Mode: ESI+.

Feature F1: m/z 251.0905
strong (>30%): 149.0229 [C8H5O3+] 233.0801 [C13H13O4+ (H2O lost)] 251.0906 [precursor]
medium (5-30%): 59.0497 [C3H7O+] 234.0838
weak (<5%): 98.9841 177.0541 [C10H9O3+ (C3H6O2 lost)]
Call: Ion C13H15O5+, likely [M+H]+ of C13H14O5; structure open. Confidence 0.95. tR 572 s.
Ranked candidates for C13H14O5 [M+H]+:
  Citrinin, CC1=c2c(C)c(O)c(C(=O)O)c(O)c2=COC1C (0.29)
  4-(1,3-benzodioxol-5-yl)-3,3-dimethyl-4-oxobutanoic acid, CC(C)(CC(=O)O)C(=O)c1ccc2c(c1)OCO2 (0.05)
  4-(1,3-benzodioxol-5-yl)-2,3-dimethyl-4-oxobutanoic acid, CC(C(=O)O)C(C)C(=O)c1ccc2c(c1)OCO2 (0.05)
  4-(1,3-benzodioxol-5-yl)-2,2-dimethyl-4-oxobutanoic acid, CC(C)(CC(=O)c1ccc2c(c1)OCO2)C(=O)O (0.05)
  something else (0.56)

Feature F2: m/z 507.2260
strong (>30%): 105.0335 [C7H5O+ benzoyl] 238.1217 [C16H16NO+ (*CC(Cc1ccccc1)NC(=O)c1ccccc1)]
medium (5-30%): 117.0697 [C9H9+] 122.0598 [C7H8NO+ (*NC(=O)c1ccccc1)] 134.0960 [C9H12N+] 224.1061 [C15H14NO+ (*C(Cc1ccccc1)NC(=O)c1ccccc1)] 239.1256 256.1322 [C16H18NO2+]
Call: Neutral formula C32H30N2O4 ([M+H]+); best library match Asperphenamate, SMILES O=C(NC(COC(=O)C(Cc1ccccc1)NC(=O)c1ccccc1)Cc1ccccc1)c1ccccc1. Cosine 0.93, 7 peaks. tR 570 s.

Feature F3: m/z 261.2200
strong (>30%): 121.1009 [C9H13+] 243.2097 [C18H27+ (H2O lost)] 261.2201 [precursor]
medium (5-30%): 57.0704 [C4H9+] 67.0546 [C5H7+] 72.9185 79.0546 [C6H7+] 81.0702 [C6H9+] 91.0539 [C7H7+] 93.0701 [C7H9+] 95.0857 [C7H11+] 99.0807 [C6H11O+] 99.9229 102.8971 107.0856 [C8H11+] 109.1010 [C8H13+] 111.0802 [C7H11O+] 119.0855 [C9H11+] 131.0850 [C10H11+] 133.1000 [C10H13+] 135.1167 [C10H15+] 136.9538 145.1006 [C11H13+] 147.1166 [C11H15+] 149.1326 [C11H17+] 161.1313 [C12H17+] 163.1476 [C12H19+ (C6H10O lost)] 173.1317 [C13H17+ (C5H12O lost)] 177.1633 [C13H21+ (C5H8O lost)] 187.1469 [C14H19+ (C4H10O lost)] 201.1637 [C15H21+ (C3H8O lost)] 244.2147
weak (<5%): 76.8974
Call: Composition C18H29O+; not identified further. Confidence 1.00. tR 621 s.

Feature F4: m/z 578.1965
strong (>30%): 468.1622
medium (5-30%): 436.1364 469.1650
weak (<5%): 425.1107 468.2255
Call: No confident match or formula. tR 565 s.

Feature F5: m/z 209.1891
strong (>30%): 57.0706 [C4H9+] 85.0651 [C5H9O+] 209.1901 [precursor]
medium (5-30%): 59.0497 [C3H7O+] 67.0548 [C5H7+] 76.9278 81.0706 [C6H9+] 89.0603 93.0703 [C7H9+] 95.0860 [C7H11+] 107.0857 [C8H11+] 109.1014 [C8H13+] 135.1169 [C10H15+ (C4H10O lost)] 139.0029 157.0130 191.1787 [C14H23+ (H2O lost)]
weak (<5%): 87.0447
Call: Composition C14H25O+; not identified further. Confidence 1.00. tR 595 s.

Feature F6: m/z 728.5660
strong (>30%): 276.2677 [C19H34N+]
medium (5-30%): 259.2414 [C19H31+] 272.2585 [C16H34NO2+] 277.2719
weak (<5%): 79.0546 [C6H7+] 147.1167 [C11H15+]
Call: [M+H]+ of HexCer 35:2;O3, C41H77NO9. Confidence 0.92. tR 603 s.

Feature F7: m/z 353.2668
strong (>30%): 67.0548 [C5H7+] 79.0546 [C6H7+] 81.0703 [C6H9+] 93.0701 [C7H9+] 95.0857 [C7H11+] 107.0856 [C8H11+] 109.1012 [C8H13+] 121.1010 [C9H13+] 131.0853 [C10H11+] 135.1164 [C10H15+] 145.1008 [C11H13+] 147.1164 [C11H15+] 149.1321 [C11H17+] 159.1165 [C12H15+] 161.1320 [C12H17+] 163.1476 [C12H19+] 173.1320 [C13H17+] 177.1633 [C13H21+] 243.2100 [C18H27+] 261.2205 [C18H29O+ (C3H8O3 lost)]
medium (5-30%): 57.0706 [C4H9+] 71.0859 [C5H11+] 83.0859 [C6H11+] 91.0546 [C7H7+] 99.0807 [C6H11O+] 105.0701 [C8H9+] 119.0855 [C9H11+] 123.1165 [C9H15+] 133.1006 [C10H13+] 149.0957 [C10H13O+] 151.1478 [C11H19+] 175.1479 [C13H19+] 187.1476 [C14H19+] 233.2259 [C17H29+] 244.2131 262.2236
Call: [M+H]+ of MG 18:3, C21H36O4. Confidence 0.93. tR 617 s.

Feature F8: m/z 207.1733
strong (>30%): 57.0705 [C4H9+] 73.0652 [C4H9O+] 107.0856 [C8H11+] 189.0902
medium (5-30%): 59.0495 [C3H7O+] 84.9598 85.0649 [C5H9O+] 105.0698 [C8H9+] 133.1004 [C10H13+ (C4H10O lost)] 161.0953 189.1633 [C14H21+ (H2O lost)] 207.1737 [precursor]
weak (<5%): 79.0547 [C6H7+] 91.0544 [C7H7+]
Call: Composition C14H23O+; not identified further. Confidence 1.00. tR 591 s.

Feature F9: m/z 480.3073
strong (>30%): 339.2870
medium (5-30%): 67.0545 [C5H7+] 81.0701 [C6H9+] 83.0858 [C6H11+] 95.0857 [C7H11+] 97.1013 [C7H13+] 109.1012 [C8H13+] 121.1009 [C9H13+] 135.1168 [C10H15+] 340.2913
weak (<5%): 69.0702 [C5H9+]
Call: Level 3: LPE 18:1 | C23H46NO7P | [M+H]+. tR 562 s.

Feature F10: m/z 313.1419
strong (>30%): 91.0545 [C7H7+] 149.0230 [C8H5O3+]
medium (5-30%): 67.0549 [C5H7+] 81.0703 [C6H9+] 95.0860 [C7H11+]
weak (<5%): 92.0579
Call: Composition C19H21O4+; not identified further. Confidence 1.00. tR 590 s.

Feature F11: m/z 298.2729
strong (>30%): 67.0548 [C5H7+] 69.0704 [C5H9+] 81.0703 [C6H9+] 83.0858 [C6H11+] 93.0701 [C7H9+] 95.0857 [C7H11+] 97.1014 [C7H13+] 109.1012 [C8H13+] 121.1007 [C9H13+] 123.1167 [C9H15+] 135.1165 [C10H15+] 147.1166 [C11H15+] 183.1375 [C11H19O2+]
medium (5-30%): 55.0548 [C4H7+] 57.0704 [C4H9+] 71.0863 [C5H11+] 79.0547 [C6H7+] 85.0650 [C5H9O+] 97.0653 [C6H9O+] 107.0860 [C8H11+] 111.1168 [C8H15+] 119.0856 [C9H11+] 131.0853 [C10H11+] 133.1012 [C10H13+] 149.1324 [C11H17+] 159.1163 [C12H15+] 161.1323 [C12H17+] 169.1219 [C10H17O2+] 169.1585 [C11H21O+] 173.1322 184.1408 245.2267 [C18H29+ (2 H2O + NH3 lost)] 251.2388 261.2209 263.2341 279.2311
Call: Composition C18H36NO2+; not identified further. Confidence 1.00. tR 614 s.

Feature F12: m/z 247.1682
strong (>30%): 135.0437 [C8H7O2+] 247.1683 [precursor]
medium (5-30%): 121.0645 [C8H9O+] 135.0800 [C9H11O+]
weak (<5%): 136.0471 159.0798 [C11H11O+ (C5H12O lost)] 173.0954 [C12H13O+ (C4H10O lost)] 177.0903 [C11H13O2+ (C5H10 lost)] 229.1214
Call: Composition C16H23O2+; not identified further. Confidence 0.99. tR 566 s.
Ranked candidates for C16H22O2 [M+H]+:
  2-hexyl-6-methyl-2,3-dihydrochromen-4-one, CCCCCCC1CC(=O)c2cc(C)ccc2O1 (0.10)
  1-(4-methoxyphenyl)non-2-en-1-one, CCCCCCC=CC(=O)c1ccc(OC)cc1 (0.05)
  something else (0.85)

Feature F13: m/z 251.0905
strong (>30%): 149.0229 [C8H5O3+] 233.0799 [C13H13O4+ (H2O lost)] 251.0904 [precursor]
medium (5-30%): 59.0496 [C3H7O+]
weak (<5%): 177.0540 [C10H9O3+ (C3H6O2 lost)] 234.0835
Call: Ion C13H15O5+, likely [M+H]+ of C13H14O5; structure open. Confidence 0.95. tR 614 s.
Ranked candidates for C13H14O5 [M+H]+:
  Citrinin, CC1=c2c(C)c(O)c(C(=O)O)c(O)c2=COC1C (0.29)
  4-(1,3-benzodioxol-5-yl)-3,3-dimethyl-4-oxobutanoic acid, CC(C)(CC(=O)O)C(=O)c1ccc2c(c1)OCO2 (0.05)
  4-(1,3-benzodioxol-5-yl)-2,3-dimethyl-4-oxobutanoic acid, CC(C(=O)O)C(C)C(=O)c1ccc2c(c1)OCO2 (0.05)
  4-(1,3-benzodioxol-5-yl)-2,2-dimethyl-4-oxobutanoic acid, CC(C)(CC(=O)c1ccc2c(c1)OCO2)C(=O)O (0.05)
  something else (0.56)

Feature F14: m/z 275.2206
strong (>30%): 57.0705 [C4H9+] 67.0548 [C5H7+] 71.0860 [C5H11+] 81.0703 [C6H9+] 95.0858 [C7H11+] 109.1011 [C8H13+] 257.2096 [C15H29O3+ (H2O lost)]
medium (5-30%): 55.0549 [C4H7+] 69.0705 [C5H9+] 83.0859 [C6H11+] 85.1016 [C6H13+] 97.1015 [C7H13+] 114.0915 123.1172 [C9H15+] 183.1740 [C12H23O+ (C3H8O3 lost)] 189.1621 201.1859 235.1686
weak (<5%): 109.0648 [C7H9O+] 147.1167 [C11H15+] 162.0546
Call: [M+H]+ of MG 12:0, C15H30O4. Confidence 0.94. tR 579 s.

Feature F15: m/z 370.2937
strong (>30%): 67.0548 79.0546 [C6H7+] 81.0703 [C6H9+] 93.0701 [C7H9+] 95.0857 [C7H11+] 107.0856 [C8H11+] 109.1013 [C8H13+] 121.1010 [C9H13+] 131.0853 [C10H11+] 135.1165 [C10H15+] 145.1008 [C11H13+] 147.1163 [C11H15+] 149.1323 [C11H17+] 159.1164 [C12H15+] 161.1319 [C12H17+] 163.1475 [C12H19+] 173.1320 [C13H17+] 177.1633 243.2101 [C18H27+] 261.2206 [C18H29O+]
medium (5-30%): 69.0703 71.0859 83.0859 [C6H11+] 85.0650 [C5H9O+] 91.0545 [C7H7+] 99.0804 105.0700 [C8H9+] 117.0697 [C9H9+] 119.0854 [C9H11+] 123.1169 [C9H15+] 133.1008 [C10H13+] 149.0958 175.1474 [C13H19+] 187.1474 233.2253 244.2132
Call: Level 3: C21H36O4 | [M+NH4]+ | MG 18:3 or isomer. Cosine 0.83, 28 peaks. tR 617 s.

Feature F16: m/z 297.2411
strong (>30%): 183.1373 [C11H19O2+]
medium (5-30%): 67.0547 [C5H7+] 71.0860 [C5H11+] 81.0702 [C6H9+] 95.0857 [C7H11+] 109.1011 [C8H13+] 121.1009 [C9H13+] 169.1581 [C11H21O+] 184.1407 251.2361 [C17H31O+ (CH2O2 lost)]
weak (<5%): 135.1164 [C10H15+]
Call: Composition C18H33O3+; not identified further. Confidence 0.99. tR 620 s.

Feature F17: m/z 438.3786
strong (>30%): 89.0600 133.0853
medium (5-30%): 57.0704 [C4H9+] 69.0704 [C5H9+] 71.0859 [C5H11+] 81.0702 [C6H9+] 83.0860 [C6H11+] 85.1016 [C6H13+] 95.0857 [C7H11+] 109.1008 [C8H13+] 144.8466 177.1120 205.0706 239.1485 [C10H23O6+] 316.8513 329.1570
weak (<5%): 81.0005 81.0655 205.2097
Call: Ion C23H52NO6+, likely [M+NH4]+ of C23H48O6; structure open. Confidence 0.94. tR 619 s.
Ranked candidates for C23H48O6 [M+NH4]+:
  2-[2-[2-[2-(2-tridecoxyethoxy)ethoxy]ethoxy]ethoxy]ethanol, CCCCCCCCCCCCCOCCOCCOCCOCCOCCO (0.30)
  something else (0.70)

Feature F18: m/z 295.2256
strong (>30%): 67.0547 [C5H7+] 69.0703 [C5H9+] 71.0860 [C5H11+] 79.0546 [C6H7+] 81.0703 [C6H9+] 91.0546 [C7H7+] 93.0700 [C7H9+] 95.0493 [C6H7O+] 95.0857 [C7H11+] 105.0699 [C8H9+] 107.0855 [C8H11+] 109.1012 [C8H13+] 119.0853 [C9H11+] 121.1011 [C9H13+] 133.1008 [C10H13+] 135.1165 [C10H15+] 137.0958 [C9H13O+] 147.1164 [C11H15+] 151.1113 [C10H15O+] 157.0491 161.1321 [C12H17+] 179.1425 [C12H19O+] 277.2154 [C18H29O2+ (H2O lost)]
medium (5-30%): 81.0338 [C5H5O+] 83.0495 [C5H7O+] 83.0859 [C6H11+] 123.1168 [C9H15+] 125.0959 [C8H13O+] 129.0180 149.1320 [C11H17+] 158.0520 163.1482 [C12H19+] 165.1271 [C11H17O+] 175.1478 [C13H19+] 231.2103 [C17H27+ (CH2O2 + H2O lost)] 249.2203 [C17H29O+ (CH2O2 lost)]
Call: Composition C18H31O3+; not identified further. Confidence 1.00. tR 599 s.

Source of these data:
Organisms in the study include: Bacteria, Fungi
Instrument: Q Exactive Plus
Material: building material coupon swab
Setting: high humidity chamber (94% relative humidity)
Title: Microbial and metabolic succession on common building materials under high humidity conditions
